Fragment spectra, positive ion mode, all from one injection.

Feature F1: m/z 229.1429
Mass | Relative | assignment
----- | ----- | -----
71.0493 | 82 | C4H7O+
93.0697 | 78 | C7H9+
95.0490 | 672 | C6H7O+
99.0439 | 999 | C5H7O2+
109.0647 | 261 | C7H9O+
135.0804 | 158 | C9H11O+
151.1116 | 149 | C10H15O+
153.0909 | 301 | C9H13O2+
169.1221 | 342 | C10H17O2+
211.1326 | 120 | C12H19O3+
Call: C12H21O4+; most likely C12H20O4 as [M+H]+. No structure assigned. Observed at 108 s.

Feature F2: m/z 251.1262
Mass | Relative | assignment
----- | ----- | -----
99.0440 | 81 | C5H7O2+
107.0491 | 72 | C7H7O+
109.0647 | 78 | C7H9O+
123.0806 | 71 | 
145.0649 | 71 | C10H9O+
173.0961 | 100 | C12H13O+
191.1053 | 80 | C12H15O2+
219.1016 | 88 | C13H15O3+
233.1166 | 140 | C14H17O3+
251.1288 | 999 | precursor
Call: Composition C14H19O4+; not identified further. Observed at 126 s.

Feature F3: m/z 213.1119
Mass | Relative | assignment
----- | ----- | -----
83.0855 | 487 | C6H11+
93.0698 | 199 | C7H9+
95.0854 | 236 | C7H11+
107.0490 | 266 | C7H7O+
111.0803 | 313 | C7H11O+
163.0751 | 260 | C10H11O2+
167.0701 | 725 | C9H11O3+
175.0965 | 289 | C8H15O4+
195.1017 | 255 | C11H15O3+
213.1117 | 999 | precursor
Call: Composition C11H17O4+; not identified further. Observed at 127 s.

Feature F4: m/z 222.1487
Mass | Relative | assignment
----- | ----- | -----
87.0440 | 446 | C4H7O2+
136.1122 | 851 | C9H14N+
137.1156 | 95 | 
155.9747 | 54 | 
176.9807 | 53 | 
177.9567 | 48 | 
199.9969 | 59 | 
200.9726 | 62 | 
204.1382 | 27 | 
222.1487 | 999 | precursor
Call: Composition C13H20NO2+; not identified further. Observed at 90 s.

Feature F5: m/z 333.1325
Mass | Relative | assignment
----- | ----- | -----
137.0598 | 869 | C8H9O2+
138.0631 | 95 | 
167.0703 | 999 | C9H11O3+
168.0736 | 106 | 
288.0975 | 50 | 
Call: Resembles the [M+H]+ spectrum of Epiafzelechin Trimethyl Ether (COc1ccc(C2Oc3cc(OC)cc(OC)c3CC2O)cc1, m/z 317.1384); the precursor differs by +O. Likely C18H20O6, observed as [M+H]+. Likely change: an extra oxygen (hydroxylated or oxidized form). The scaffold is a hypothesis. Observed at 99 s.

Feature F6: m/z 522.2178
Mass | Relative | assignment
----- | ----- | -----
85.0284 | 587 | C4H5O2+
97.0283 | 205 | C5H5O2+
99.0439 | 149 | C5H7O2+
103.0389 | 741 | C4H7O3+
127.0390 | 999 | C6H7O3+
145.0495 | 627 | C6H9O4+
163.0599 | 401 | C6H11O5+
181.0858 | 546 | C10H13O3+
199.0965 | 304 | C10H15O4+
289.1076 | 147 | 
Call: C22H36NO13+; most likely C22H32O13 as [M+NH4]+. No structure assigned. Observed at 114 s.

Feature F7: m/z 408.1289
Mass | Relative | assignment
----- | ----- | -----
69.0337 | 88 | 
81.0335 | 146 | C5H5O+
85.0284 | 91 | C4H5O2+
106.0287 | 745 | C6H4NO+
109.0284 | 244 | C6H5O2+
124.0393 | 999 | C6H6NO2+
125.0428 | 74 | 
127.0391 | 118 | C6H7O3+
250.0703 | 323 | C12H12NO5+
268.0808 | 279 | C12H14NO6+
Call: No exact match. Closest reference: Poliothrysoside, O=C(OCC1OC(Oc2ccc(O)cc2CO)C(O)C(O)C1O)c1ccccc1 ([M+H]+ 407.1337), shifted by +0.9952 (+N -CH). That gives C19H21NO9 ([M+H]+). Treat the relationship as a lead only. Observed at 115 s.

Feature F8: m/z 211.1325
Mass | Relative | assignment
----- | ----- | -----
71.0493 | 117 | C4H7O+
93.0698 | 127 | C7H9+
95.0490 | 252 | C6H7O+
99.0439 | 999 | C5H7O2+
109.0647 | 230 | C7H9O+
133.1011 | 118 | C10H13+
135.0804 | 418 | C9H11O+
151.1116 | 127 | C10H15O+
153.0909 | 139 | C9H13O2+
169.1221 | 243 | C10H17O2+
Call: Composition C12H19O3+; not identified further. Observed at 105 s.

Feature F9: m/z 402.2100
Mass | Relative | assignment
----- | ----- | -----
81.0706 | 48 | C6H9+
84.0815 | 59 | C5H10N+
102.0922 | 43 | C5H12NO+
123.1168 | 333 | C9H15+
145.0496 | 213 | C6H9O4+
162.0780 | 65 | 
181.0499 | 82 | C9H9O4+
202.1075 | 999 | C9H16NO4+
203.1108 | 119 | 
402.2120 | 469 | precursor
Call: C19H32NO8+; most likely C19H31NO8 as [M+H]+. No structure assigned. Observed at 91 s.
Structure candidates for C19H31NO8 [M+H]+, most likely first: CC1(C)CC(OC(=O)CCC(=O)O)CC(C)(C)N1CCOC(=O)CCC(=O)O (in silico) (22%); not listed (78%)

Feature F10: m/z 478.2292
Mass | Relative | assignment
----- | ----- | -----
69.0337 | 359 | C4H5O+
85.0284 | 347 | C4H5O2+
87.0440 | 410 | C4H7O2+
97.0284 | 552 | C5H5O2+
107.0491 | 691 | C7H7O+
115.0390 | 999 | C5H7O3+
127.0404 | 165 | C6H7O3+
133.0496 | 752 | C5H9O4+
149.0597 | 336 | C9H9O2+
149.0960 | 390 | C10H13O+
Call: Level 2: C21H32O11 | [M+NH4]+ | OC1C(OC(C)CCc2ccc(O)cc2)OC(COC2OCC(O)(CO)C2O)C(O)C1O No standard was run, so an isomer is possible. Observed at 124 s.

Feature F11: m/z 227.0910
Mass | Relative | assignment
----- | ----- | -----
99.0440 | 394 | C5H7O2+
123.0804 | 411 | 
125.0598 | 321 | C7H9O2+
125.0961 | 996 | 
163.9402 | 451 | 
167.0702 | 999 | C9H11O3+
181.9508 | 332 | 
203.9383 | 297 | 
209.0807 | 286 | C11H13O4+
227.0911 | 270 | precursor
Call: C11H15O5+; most likely C11H14O5 as [M+H]+. No structure assigned. Observed at 92 s.

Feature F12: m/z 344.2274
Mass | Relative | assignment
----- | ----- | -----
84.0806 | 33 | 
89.0597 | 999 | C4H9O2+
90.0631 | 58 | 
107.0491 | 46 | C7H7O+
133.0860 | 713 | C6H13O3+
134.0892 | 49 | 
177.1122 | 168 | C8H17O4+
283.1750 | 40 | C12H27O7+
327.2007 | 307 | C14H31O8+
328.2041 | 69 | 
Call: Best structure, with high confidence: heptaethylene glycol, OCCOCCOCCOCCOCCOCCOCCO (C14H30O8, [M+NH4]+). Observed at 106 s.
Structure candidates for C14H30O8 [M+NH4]+, most likely first: heptaethylene glycol, OCCOCCOCCOCCOCCOCCOCCO (96%); not listed (4%)

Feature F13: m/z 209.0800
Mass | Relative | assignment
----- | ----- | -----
84.9597 | 491 | 
99.0440 | 552 | C5H7O2+
121.0649 | 590 | C8H9O+
123.0805 | 884 | 
125.0598 | 632 | C7H9O2+
149.0598 | 986 | C9H9O2+
169.0493 | 874 | C8H9O4+
177.0546 | 540 | C10H9O3+
203.9382 | 620 | 
209.0795 | 999 | precursor
Call: Composition C11H13O4+; not identified further. Observed at 92 s.

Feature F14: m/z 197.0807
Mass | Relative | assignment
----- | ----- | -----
73.0286 | 284 | C3H5O2+
95.0490 | 51 | C6H7O+
125.0598 | 314 | C7H9O2+
140.0469 | 78 | 
151.0390 | 999 | C8H7O3+
151.0746 | 49 | C9H11O2+
152.0423 | 104 | 
179.0702 | 356 | C10H11O3+
180.0738 | 50 | 
197.0809 | 128 | precursor
Call: Composition C10H13O4+; not identified further. Likely class: Organooxygen compounds. Observed at 96 s.

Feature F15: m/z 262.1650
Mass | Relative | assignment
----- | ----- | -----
81.0699 | 489 | C6H9+
101.0596 | 249 | C5H9O2+
163.1116 | 230 | C11H15O+
167.1065 | 641 | C10H15O2+
179.1064 | 305 | C11H15O2+
191.1065 | 358 | C12H15O2+
197.1173 | 513 | C11H17O3+
209.1171 | 999 | C12H17O3+
227.1272 | 395 | C12H19O4+
245.1377 | 919 | C12H21O5+
Call: C12H24NO5+; most likely C12H20O5 as [M+NH4]+. No structure assigned. Observed at 110 s.

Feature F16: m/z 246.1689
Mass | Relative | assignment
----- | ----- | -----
95.0491 | 517 | C6H7O+
99.0440 | 999 | C5H7O2+
109.0648 | 387 | C7H9O+
135.0805 | 546 | C9H11O+
151.1118 | 298 | C10H15O+
153.0910 | 575 | C9H13O2+
169.1223 | 445 | C10H17O2+
175.1117 | 229 | C12H15O+
193.1225 | 436 | C12H17O2+
211.1329 | 648 | C12H19O3+
Call: Composition C12H24NO4+; not identified further. Observed at 104 s.

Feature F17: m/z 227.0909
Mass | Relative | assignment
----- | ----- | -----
73.0286 | 267 | C3H5O2+
140.0470 | 253 | 
155.0702 | 508 | C8H11O3+
163.9400 | 391 | 
167.0703 | 934 | C9H11O3+
177.0548 | 322 | C10H9O3+
181.0494 | 999 | C9H9O4+
181.9511 | 237 | 
209.0806 | 279 | C11H13O4+
227.0913 | 271 | precursor
Call: C11H15O5+; most likely C11H14O5 as [M+H]+. No structure assigned. Observed at 114 s.
Structure candidates for C11H14O5 [M+H]+, most likely first: COc1cc(C(=O)CCO)cc(OC)c1O (19%); not listed (81%)

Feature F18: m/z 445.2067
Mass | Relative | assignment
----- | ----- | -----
111.0440 | 172 | C6H7O2+
159.0803 | 72 | C11H11O+
175.0752 | 110 | C11H11O2+
187.1116 | 80 | C13H15O+
193.0860 | 225 | C11H13O3+
199.1116 | 86 | C14H15O+
217.1219 | 79 | C14H17O2+
247.1323 | 219 | C15H19O3+
265.1427 | 999 | C15H21O4+
266.1460 | 200 | 
Call: Level 2: C21H32O10 | [M+H]+ | CC(C=CC1(O)C2(C)COC1(C)CC(OC1OC(CO)C(O)C(O)C1O)C2)=CC(=O)O A positional isomer or stereoisomer could give the same spectrum. Observed at 121 s.

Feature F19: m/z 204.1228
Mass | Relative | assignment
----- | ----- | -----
79.0542 | 80 | C6H7+
81.0699 | 182 | C6H9+
95.0854 | 247 | C7H11+
123.0804 | 999 | 
124.0837 | 107 | 
141.0910 | 378 | C8H13O2+
151.0752 | 274 | C9H11O2+
169.0857 | 308 | C9H13O3+
187.0964 | 722 | C9H15O4+
188.0998 | 92 | 
Call: C9H18NO4+; most likely C9H14O4 as [M+NH4]+. No structure assigned. Observed at 112 s.

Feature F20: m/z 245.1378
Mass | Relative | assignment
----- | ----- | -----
81.0699 | 734 | C6H9+
99.0439 | 512 | C5H7O2+
101.0596 | 599 | C5H9O2+
121.0647 | 384 | C8H9O+
125.0597 | 640 | C7H9O2+
139.0753 | 425 | C8H11O2+
167.1064 | 879 | C10H15O2+
191.1066 | 393 | C12H15O2+
209.1172 | 999 | C12H17O3+
211.1361 | 385 | 
Call: Composition C12H21O5+; not identified further. Observed at 112 s.

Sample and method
Organism or sample type: Homo sapiens
Acquired on: Q Exactive
Preparation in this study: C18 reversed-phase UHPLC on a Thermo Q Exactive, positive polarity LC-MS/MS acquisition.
This injection: material: feces; method: C18 RP-UHPLC, positive mode, Q Exactive
Title: ONR HumanStudy
